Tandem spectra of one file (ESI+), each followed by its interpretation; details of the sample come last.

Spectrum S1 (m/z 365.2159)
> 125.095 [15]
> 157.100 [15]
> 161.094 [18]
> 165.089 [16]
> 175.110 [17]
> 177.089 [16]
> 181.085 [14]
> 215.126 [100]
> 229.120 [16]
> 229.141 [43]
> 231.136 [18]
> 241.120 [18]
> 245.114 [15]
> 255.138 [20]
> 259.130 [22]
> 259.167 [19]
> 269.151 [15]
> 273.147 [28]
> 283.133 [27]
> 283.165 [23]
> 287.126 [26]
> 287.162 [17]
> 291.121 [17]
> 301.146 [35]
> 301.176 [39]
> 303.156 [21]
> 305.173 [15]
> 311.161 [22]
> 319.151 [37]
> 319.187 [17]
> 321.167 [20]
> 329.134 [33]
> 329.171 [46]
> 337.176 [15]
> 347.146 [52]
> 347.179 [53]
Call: Unknown. RT 368 s.

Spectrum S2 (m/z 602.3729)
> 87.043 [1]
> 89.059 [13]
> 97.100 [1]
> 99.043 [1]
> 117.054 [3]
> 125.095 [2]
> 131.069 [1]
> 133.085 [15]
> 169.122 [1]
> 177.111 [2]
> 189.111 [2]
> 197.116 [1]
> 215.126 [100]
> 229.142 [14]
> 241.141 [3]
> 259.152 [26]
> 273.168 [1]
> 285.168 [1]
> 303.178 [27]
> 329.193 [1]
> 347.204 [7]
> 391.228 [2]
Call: Likely formula C27H52O13 ([M+NH4]+, ion C27H56NO13+). RT 363 s.
Candidates for C27H52O13 [M+NH4]+, with the chance of each: O=C(O)CCCCCCCC(=O)OCCOCCOCCOCCOCCOCCOCCOCCOCCO (in silico), p=0.15 | O=C(CCCCCCCC(=O)OCCOCCOCCOCCOCCO)OCCOCCOCCOCCO (in silico), p=0.07 | none of these, p=0.78
Peak formulas, by exact mass: 89.059 C4H9O2+ | 133.085 C6H13O3+ | 215.126 C11H19O4+ | 229.142 C12H21O4+ | 259.152 C13H23O5+ | 303.178 C15H27O6+

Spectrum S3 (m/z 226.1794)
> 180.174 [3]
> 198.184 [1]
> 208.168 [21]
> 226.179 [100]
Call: Ion formula C13H24NO2+; adduct and structure open. RT 395 s.
Peak formulas, by exact mass: 180.174 C12H22N+ (CH2O2 lost) | 198.184 C12H24NO+ (CO lost) | 208.168 C13H22NO+ (H2O lost) | 226.179 C13H24NO2+ precursor

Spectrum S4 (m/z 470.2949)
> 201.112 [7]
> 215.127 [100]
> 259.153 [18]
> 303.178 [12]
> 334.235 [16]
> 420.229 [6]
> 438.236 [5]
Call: Likely formula C21H40O10 ([M+NH4]+, ion C21H44NO10+). RT 345 s.
Candidates for C21H40O10 [M+NH4]+, with the chance of each: O=C(O)CCCCCCCC(=O)OCCOCCOCCOCCOCCOCCO (in silico), p=0.21 | none of these, p=0.79
Peak formulas, by exact mass: 201.112 C10H17O4+ | 215.127 C11H19O4+ | 334.235 C20H32NO3+

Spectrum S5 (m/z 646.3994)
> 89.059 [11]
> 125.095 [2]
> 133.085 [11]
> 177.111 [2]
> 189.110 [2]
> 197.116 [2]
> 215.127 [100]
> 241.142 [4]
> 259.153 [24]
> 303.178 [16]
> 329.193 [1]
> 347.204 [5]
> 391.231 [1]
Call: Likely formula C29H56O14 ([M+NH4]+, ion C29H60NO14+). RT 365 s.
Candidates for C29H56O14 [M+NH4]+, with the chance of each: O=C(O)CCCCCCCC(=O)OCCOCCOCCOCCOCCOCCOCCOCCOCCOCCO (in silico), p=0.16 | none of these, p=0.84
Peak formulas, by exact mass: 89.059 C4H9O2+ | 133.085 C6H13O3+ | 215.127 C11H19O4+ | 259.153 C13H23O5+ | 303.178 C15H27O6+ | 347.204 C17H31O7+

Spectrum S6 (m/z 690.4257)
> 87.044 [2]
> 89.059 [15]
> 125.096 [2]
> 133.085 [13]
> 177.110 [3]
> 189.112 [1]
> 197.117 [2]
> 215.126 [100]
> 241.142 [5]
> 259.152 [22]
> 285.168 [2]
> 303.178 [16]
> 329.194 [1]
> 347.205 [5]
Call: Likely formula C31H60O15 ([M+NH4]+, ion C31H64NO15+). RT 369 s.
Candidates for C31H60O15 [M+NH4]+, with the chance of each: O=C(O)CCCCCCCC(=O)OCCOCCOCCOCCOCCOCCOCCOCCOCCOCCOCCO (in silico), p=0.20 | none of these, p=0.80
Peak formulas, by exact mass: 89.059 C4H9O2+ | 133.085 C6H13O3+ | 215.126 C11H19O4+ | 241.142 C13H21O4+ | 259.152 C13H23O5+ | 303.178 C15H27O6+ | 347.205 C17H31O7+

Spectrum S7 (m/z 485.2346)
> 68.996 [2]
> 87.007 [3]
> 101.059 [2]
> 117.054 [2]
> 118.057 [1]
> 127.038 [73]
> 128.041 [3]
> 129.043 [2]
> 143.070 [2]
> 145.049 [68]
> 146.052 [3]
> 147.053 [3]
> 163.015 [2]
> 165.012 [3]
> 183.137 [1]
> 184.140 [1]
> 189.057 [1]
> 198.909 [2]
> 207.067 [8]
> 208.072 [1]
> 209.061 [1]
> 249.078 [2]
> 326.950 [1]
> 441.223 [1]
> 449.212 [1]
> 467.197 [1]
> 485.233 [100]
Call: Unassigned. RT 415 s.

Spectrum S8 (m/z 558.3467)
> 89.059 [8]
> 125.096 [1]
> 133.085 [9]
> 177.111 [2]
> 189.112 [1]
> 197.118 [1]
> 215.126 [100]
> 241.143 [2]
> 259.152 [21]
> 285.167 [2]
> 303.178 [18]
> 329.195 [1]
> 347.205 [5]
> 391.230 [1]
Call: Likely formula C25H48O12 ([M+NH4]+, ion C25H52NO12+). RT 355 s.
Candidates for C25H48O12 [M+NH4]+, with the chance of each: O=C(O)CCCCCCCC(=O)OCCOCCOCCOCCOCCOCCOCCOCCO (in silico), p=0.13 | O=C(CCCCCCCC(=O)OCCOCCOCCOCCO)OCCOCCOCCOCCO (in silico), p=0.09 | none of these, p=0.78
Peak formulas, by exact mass: 89.059 C4H9O2+ | 133.085 C6H13O3+ | 215.126 C11H19O4+ | 259.152 C13H23O5+ | 303.178 C15H27O6+

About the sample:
Source given for the study: environmental samples
Acquired on: LTQ Orbitrap Elite
This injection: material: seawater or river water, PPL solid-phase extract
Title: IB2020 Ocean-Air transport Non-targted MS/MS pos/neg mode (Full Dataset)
